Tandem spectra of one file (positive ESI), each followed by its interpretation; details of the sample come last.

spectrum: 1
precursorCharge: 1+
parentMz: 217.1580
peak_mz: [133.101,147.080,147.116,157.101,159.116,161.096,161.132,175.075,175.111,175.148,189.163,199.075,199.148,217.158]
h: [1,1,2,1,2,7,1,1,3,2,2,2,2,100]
annotation: ["C10H13+ loss of C5H8O","C10H11O+ loss of C5H10","C11H15+ loss of C4H6O","C12H13+ loss of C3H8O","C12H15+ loss of C3H6O","C11H13O+ loss of C4H8","C12H17+ loss of C3H4O",null,"C12H15O+ loss of C3H6","C13H19+ loss of C2H2O","C14H21+ loss of CO",null,"C15H19+ loss of H2O","C15H21O+ precursor"]
ID: Composition C15H21O+; not identified further. (p = 1.00). Retention time: 614 s.

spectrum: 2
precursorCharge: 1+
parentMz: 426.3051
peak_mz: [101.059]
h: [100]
annotation: ["C5H9O2+"]
ID: Ion C20H44NO8+, likely [M+NH4]+ of C20H40O8; structure open. (p = 0.92). Retention time: 439 s.
Ranked candidates for C20H40O8 [M+NH4]+: CC(=O)OCC(C)OCC(C)OCC(C)OCC(C)OCC(C)OCC(C)O (in silico) 11%; CC(=O)OC(C)COC(C)COC(C)COC(C)COC(C)COC(C)CO (in silico) 3%; none of these 86%

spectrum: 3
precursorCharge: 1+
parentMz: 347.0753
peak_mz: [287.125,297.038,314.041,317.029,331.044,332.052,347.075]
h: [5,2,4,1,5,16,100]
annotation: [null,"C16H9O6+ loss of CH6O2","C16H10O7+•","C15H9O8+ loss of C2H6","C16H11O8+ loss of CH4","C16H12O8+•","C17H15O8+ precursor"]
ID: Composition C17H15O8+; not identified further. (p = 1.00). Retention time: 352 s.

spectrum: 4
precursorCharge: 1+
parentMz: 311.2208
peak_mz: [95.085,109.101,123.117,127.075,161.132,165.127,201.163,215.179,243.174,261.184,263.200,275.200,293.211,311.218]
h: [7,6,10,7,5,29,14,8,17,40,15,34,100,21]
annotation: ["C7H11+","C8H13+","C9H15+ loss of C9H16O4","C7H11O2+ loss of C11H20O2","C12H17+ loss of C6H14O4","C11H17O+ loss of C7H14O3","C15H21+ loss of C3H10O4","C16H23+ loss of C2H8O4","C17H23O+ loss of CH8O3","C17H25O2+ loss of CH6O2","C17H27O2+ loss of CH4O2","C18H27O2+ loss of 2 H2O","C18H29O3+ loss of H2O","C18H31O4+ precursor"]
ID: Composition C18H31O4+; not identified further. (p = 0.99). Retention time: 598 s.

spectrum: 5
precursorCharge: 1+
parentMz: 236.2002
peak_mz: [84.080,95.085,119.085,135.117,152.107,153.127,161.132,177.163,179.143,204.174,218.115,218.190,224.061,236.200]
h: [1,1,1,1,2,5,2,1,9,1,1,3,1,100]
annotation: ["C5H10N+ loss of C10H16O","C7H11+ loss of C8H15NO","C9H11+ loss of C6H15NO","C10H15+ loss of C5H11NO","C9H14NO+ loss of C6H12","C10H17O+ loss of C5H9N","C12H17+ loss of C3H9NO","C13H21+ loss of C2H5NO","C12H19O+ loss of C3H7N","C14H22N+ loss of CH4O",null,"C15H24N+ loss of H2O",null,"C15H26NO+ precursor"]
ID: Composition C15H26NO+; not identified further. (p = 0.95). Retention time: 340 s.

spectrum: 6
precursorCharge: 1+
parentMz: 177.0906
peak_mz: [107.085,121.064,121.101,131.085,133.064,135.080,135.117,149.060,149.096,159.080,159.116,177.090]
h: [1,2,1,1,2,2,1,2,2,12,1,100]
annotation: ["C8H11+ loss of C3H2O2","C8H9O+ loss of C3H4O","C9H13+ loss of C2O2","C10H11+ loss of CH2O2","C9H9O+ loss of C2H4O","C9H11O+ loss of C2H2O",null,"C9H9O2+ loss of C2H4","C10H13O+ loss of CO","C11H11O+ loss of H2O",null,"C11H13O2+ precursor"]
ID: Composition C11H13O2+; not identified further. (p = 1.00). Retention time: 337 s.

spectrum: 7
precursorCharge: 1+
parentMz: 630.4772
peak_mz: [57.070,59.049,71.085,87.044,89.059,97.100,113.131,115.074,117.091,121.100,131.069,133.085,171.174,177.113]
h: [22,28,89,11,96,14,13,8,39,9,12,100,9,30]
annotation: ["C4H9+","C3H7O+","C5H11+","C4H7O2+","C4H9O2+","C7H13+","C8H17+","C6H11O2+","C6H13O2+","C9H13+","C6H11O3+","C6H13O3+","C11H23O+",null]
ID: Ion C31H68NO11+, likely [M+NH4]+ of C31H64O11; structure open. (p = 0.92). Retention time: 583 s.
Ranked candidates for C31H64O11 [M+NH4]+: CCCCCCCCOCC(C)OCC(C)OCC(C)OCCOCCOCCOCCOCCOCCOCCO (in silico) 15%; CCCCCCCCCCCOCCOCCOCCOCCOCCOCCOCCOCCOCCOCCO 3%; none of these 82%

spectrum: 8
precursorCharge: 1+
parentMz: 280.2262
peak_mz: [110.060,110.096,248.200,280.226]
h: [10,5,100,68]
annotation: ["C6H8NO+ loss of C11H22O","C7H12N+ loss of C10H18O2","C16H26NO+ loss of CH4O","C17H30NO2+ precursor"]
ID: Ion C17H30NO2+, likely [M+H]+ of C17H29NO2; structure open. (p = 0.75). Retention time: 333 s.

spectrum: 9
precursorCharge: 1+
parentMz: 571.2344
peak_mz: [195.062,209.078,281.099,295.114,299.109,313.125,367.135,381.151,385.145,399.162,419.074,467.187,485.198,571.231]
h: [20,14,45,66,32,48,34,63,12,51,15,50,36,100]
annotation: ["C8H12NaO4+","C9H14NaO4+","C12H18NaO6+","C13H20NaO6+","C12H20NaO7+","C13H22NaO7+","C16H24NaO8+","C17H26NaO8+ loss of C8H14O5","C16H26NaO9+ loss of C9H14O4","C17H28NaO9+ loss of C8H12O4",null,"C21H32NaO10+ loss of C4H8O3","C21H34NaO11+ loss of C4H6O2","C25H40NaO13+ precursor"]
ID: Ion C25H40NaO13+, likely [M+Na]+ of C25H40O13; structure open. Likely class: Carboxylic acids and derivatives. (p = 0.97). Retention time: 453 s.
Ranked candidates for C25H40O13 [M+Na]+: COC(=O)CC(C)OC(=O)CC(C)OC(=O)CC(C)OC(=O)CC(C)OC(=O)CC(C)OC(=O)CC(C)O (in silico) 8%; CCC(O)C(=O)OC(CC)C(=O)OC(CC)C(=O)OC(CC)C(=O)OC(CC)C(=O)OC(CC)C(=O)OC 5%; none of these 87%

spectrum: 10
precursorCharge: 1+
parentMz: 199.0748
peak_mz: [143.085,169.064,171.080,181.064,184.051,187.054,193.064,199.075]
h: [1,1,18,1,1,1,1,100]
annotation: ["C11H11+ loss of C2O2","C12H9O+ loss of CH2O","C12H11O+ loss of CO","C13H9O+ loss of H2O",null,null,null,"C13H11O2+ precursor"]
ID: Composition C13H11O2+; not identified further. (p = 1.00). Retention time: 460 s.

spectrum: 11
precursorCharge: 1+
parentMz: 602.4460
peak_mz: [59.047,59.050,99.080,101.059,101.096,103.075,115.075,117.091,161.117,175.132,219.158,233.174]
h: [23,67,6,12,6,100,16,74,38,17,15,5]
annotation: [null,"C3H7O+","C6H11O+","C5H9O2+","C6H13O+","C5H11O2+","C6H11O2+","C6H13O2+","C8H17O3+","C9H19O3+","C11H23O4+","C12H25O4+"]
ID: Ion C29H64NO11+, likely [M+NH4]+ of C29H60O11; structure open. (p = 0.98). Retention time: 468 s.

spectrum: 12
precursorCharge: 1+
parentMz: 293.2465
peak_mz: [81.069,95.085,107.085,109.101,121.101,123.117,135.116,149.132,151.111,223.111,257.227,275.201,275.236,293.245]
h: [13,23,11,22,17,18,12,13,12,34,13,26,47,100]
annotation: ["C6H9+","C7H11+ loss of C12H22O2","C8H11+ loss of C11H22O2","C8H13+ loss of C11H20O2","C9H13+ loss of C10H20O2","C9H15+ loss of C10H18O2","C10H15+ loss of C9H18O2","C11H17+ loss of C8H16O2","C10H15O+ loss of C9H18O",null,"C19H29+ loss of 2 H2O",null,"C19H31O+ loss of H2O","C19H33O2+ precursor"]
ID: Composition C19H33O2+; not identified further. (p = 1.00). Retention time: 614 s.

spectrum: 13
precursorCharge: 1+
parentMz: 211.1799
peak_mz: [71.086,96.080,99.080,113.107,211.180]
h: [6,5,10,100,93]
annotation: ["C5H11+ loss of C7H12N2O","C6H10N+ loss of C6H13NO","C6H11O+ loss of C6H12N2","C6H13N2+ loss of C6H10O","C12H23N2O+ precursor"]
ID: Ion C12H23N2O+, likely [M+H]+ of C12H22N2O; structure open. (p = 0.92). Retention time: 364 s.
Ranked candidates for C12H22N2O [M+H]+: N-(5-cyanopentyl)hexanamide, CCCCCC(=O)NCCCCCC#N 34%; CC(C)(C)CC(=O)N1CCC2CNCC21 4%; N-(cyclohexylideneamino)hexanamide, CCCCCC(=O)NN=C1CCCCC1 4%; none of these 58%

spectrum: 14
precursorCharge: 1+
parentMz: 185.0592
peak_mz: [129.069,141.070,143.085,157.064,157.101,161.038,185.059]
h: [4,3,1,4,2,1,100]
annotation: ["C10H9+ loss of C2O2","C11H9+ loss of CO2",null,"C11H9O+ loss of CO",null,null,"C12H9O2+ precursor"]
ID: Composition C12H9O2+; not identified further. (p = 1.00). Retention time: 491 s.

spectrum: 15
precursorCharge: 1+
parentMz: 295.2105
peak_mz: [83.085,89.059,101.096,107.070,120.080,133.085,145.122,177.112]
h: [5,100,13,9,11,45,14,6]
annotation: ["C6H11+","C4H9O2+","C6H13O+ loss of C8H18O5","C4H11O3+ loss of C10H20O3",null,"C6H13O3+ loss of C8H18O3","C8H17O2+ loss of C6H14O4","C8H17O4+ loss of C6H14O2"]
ID: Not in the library, but it fragments like Tetraethyleneglycol monobutyl ether (CCCCOCCOCCOCCOCCO) offset by +44.0262 = +C2H4O. Formula C14H30O6, [M+H]+. The link is tentative. Retention time: 320 s.

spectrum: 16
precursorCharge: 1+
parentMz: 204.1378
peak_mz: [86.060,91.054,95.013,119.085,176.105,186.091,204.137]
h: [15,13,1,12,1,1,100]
annotation: ["C4H8NO+ loss of C9H10","C7H7+ loss of C6H11NO",null,"C9H11+ loss of C4H7NO",null,null,"C13H18NO+ precursor"]
ID: Composition C13H18NO+; not identified further. (p = 1.00). Retention time: 350 s.
Ranked candidates for C13H19NO2 [M+H-H2O]+: 4-(1-phenylpropan-2-ylamino)butanoic acid, CC(Cc1ccccc1)NCCCC(=O)O (in silico) 11%; none of these 89%

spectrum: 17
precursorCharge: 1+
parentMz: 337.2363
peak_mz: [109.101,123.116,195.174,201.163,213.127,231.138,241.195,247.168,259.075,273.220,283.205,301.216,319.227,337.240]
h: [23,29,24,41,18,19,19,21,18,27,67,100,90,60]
annotation: ["C8H13+","C9H15+","C13H23O+ loss of C7H10O3","C15H21+ loss of C5H12O4",null,null,"C18H25+ loss of C2H8O4","C16H23O2+ loss of C4H10O2",null,"C19H29O+ loss of CH2O2 + H2O","C20H27O+ loss of 3 H2O","C20H29O2+ loss of 2 H2O","C20H31O3+ loss of H2O",null]
ID: Composition C20H33O4+; not identified further. (p = 1.00). Retention time: 562 s.

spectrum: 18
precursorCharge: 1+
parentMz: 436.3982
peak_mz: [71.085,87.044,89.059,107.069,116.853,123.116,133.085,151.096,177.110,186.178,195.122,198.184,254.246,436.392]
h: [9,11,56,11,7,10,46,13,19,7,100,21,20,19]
annotation: ["C5H11+","C4H7O2+",null,"C4H11O3+",null,"C9H15+",null,"C6H15O4+",null,null,"C8H19O5+","C12H24NO+",null,null]
ID: Composition C24H54NO5+; not identified further. Likely class: Organooxygen compounds. (p = 0.99). Retention time: 687 s.

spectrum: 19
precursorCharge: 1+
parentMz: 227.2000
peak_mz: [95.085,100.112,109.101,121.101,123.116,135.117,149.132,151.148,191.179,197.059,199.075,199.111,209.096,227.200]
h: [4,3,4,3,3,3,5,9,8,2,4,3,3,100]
annotation: ["C7H11+ loss of C7H16O2",null,"C8H13+ loss of C6H14O2","C9H13+ loss of C5H14O2","C9H15+ loss of C5H12O2",null,"C11H17+ loss of C3H10O2","C11H19+ loss of C3H8O2","C14H23+ loss of 2 H2O",null,null,null,null,"C14H27O2+ precursor"]
ID: Ion C14H27O2+, likely [M+H]+ of C14H26O2; structure open. (p = 0.92). Retention time: 516 s.

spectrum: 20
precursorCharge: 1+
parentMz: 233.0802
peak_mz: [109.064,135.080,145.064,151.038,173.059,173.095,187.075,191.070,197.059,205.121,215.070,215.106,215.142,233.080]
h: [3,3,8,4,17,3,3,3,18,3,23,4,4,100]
annotation: ["C7H9O+ loss of C6H4O3","C9H11O+ loss of C4H2O3","C10H9O+ loss of C3H4O3","C8H7O3+ loss of C5H6O","C11H9O2+ loss of C2H4O2",null,"C12H11O2+ loss of CH2O2","C11H11O3+ loss of C2H2O","C13H9O2+ loss of 2 H2O",null,"C13H11O3+ loss of H2O",null,null,"C13H13O4+ precursor"]
ID: Composition C13H13O4+; not identified further. (p = 1.00). Retention time: 342 s.

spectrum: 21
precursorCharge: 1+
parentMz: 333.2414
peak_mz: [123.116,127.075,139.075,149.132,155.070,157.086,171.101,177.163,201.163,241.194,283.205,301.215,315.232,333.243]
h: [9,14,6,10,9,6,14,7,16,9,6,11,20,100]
annotation: ["C9H15+","C7H11O2+","C8H11O2+ loss of C13H22O","C11H17+ loss of C10H16O3","C8H11O3+ loss of C13H22","C8H13O3+ loss of C13H20","C9H15O3+ loss of C12H18","C13H21+ loss of C8H12O3","C15H21+ loss of C6H12O3","C18H25+ loss of C3H8O3","C20H27O+ loss of CH6O2","C20H29O2+ loss of CH4O","C21H31O2+ loss of H2O","C21H33O3+ precursor"]
ID: Composition C21H33O3+; not identified further. Likely class: Prenol lipids. (p = 1.00). Retention time: 600 s.

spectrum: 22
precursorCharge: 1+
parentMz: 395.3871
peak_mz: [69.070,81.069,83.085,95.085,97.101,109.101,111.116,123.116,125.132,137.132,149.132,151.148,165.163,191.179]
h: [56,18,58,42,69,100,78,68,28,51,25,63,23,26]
annotation: ["C5H9+","C6H9+","C6H11+","C7H11+","C7H13+","C8H13+","C8H15+","C9H15+","C9H17+","C10H17+","C11H17+","C11H19+","C12H21+","C14H23+"]
ID: Ion C26H51O2+, likely [M+H]+ of C26H50O2; structure open. (p = 0.80). Retention time: 678 s.

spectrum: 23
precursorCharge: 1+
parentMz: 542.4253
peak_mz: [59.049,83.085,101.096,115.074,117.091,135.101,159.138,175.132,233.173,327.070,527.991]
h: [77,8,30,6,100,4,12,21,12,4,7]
annotation: ["C3H7O+","C6H11+","C6H13O+","C6H11O2+","C6H13O2+","C6H15O3+","C9H19O2+","C9H19O3+","C12H25O4+",null,null]
ID: Ion C27H60NO9+, likely [M+NH4]+ of C27H56O9; structure open. Likely class: Organooxygen compounds. (p = 0.97). Retention time: 558 s.
Ranked candidates for C27H56O9 [M+NH4]+: CCCOC(C)COC(C)COC(C)COC(C)COC(C)COC(C)COC(C)COC(C)CO 21%; CC(O)COC(C)COC(C)COC(C)COC(C)COC(C)COC(C)COC(C)COC(C)C (in silico) 15%; none of these 64%

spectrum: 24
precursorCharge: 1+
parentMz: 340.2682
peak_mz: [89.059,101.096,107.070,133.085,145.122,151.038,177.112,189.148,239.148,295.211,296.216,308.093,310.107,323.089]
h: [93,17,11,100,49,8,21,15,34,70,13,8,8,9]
annotation: ["C4H9O2+","C6H13O+","C4H11O3+","C6H13O3+","C8H17O2+ loss of C8H21NO4",null,"C8H17O4+ loss of C8H21NO2",null,"C10H23O6+ loss of C6H15N","C14H31O6+ loss of C2H7N",null,null,null,null]
ID: Ion C16H38NO6+, likely [M+NH4]+ of C16H34O6; structure open. (p = 0.95). Retention time: 320 s.
Ranked candidates for C16H34O6 [M+NH4]+: CCCCOCCOCCOCCOCCOCCOCC 8%; 2-[2-[2-[2-(2-hexoxyethoxy)ethoxy]ethoxy]ethoxy]ethanol, CCCCCCOCCOCCOCCOCCOCCO 8%; none of these 84%

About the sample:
Source given for the study: environmental samples
Acquired on: LTQ Orbitrap Elite
Run details: method: LC-MS/MS positive mode, LTQ Orbitrap Elite; latitude and longitude as deposited: 32.54 N, 117.12 W; material: aerosol; setting: coastal air; site: Border Field
Study: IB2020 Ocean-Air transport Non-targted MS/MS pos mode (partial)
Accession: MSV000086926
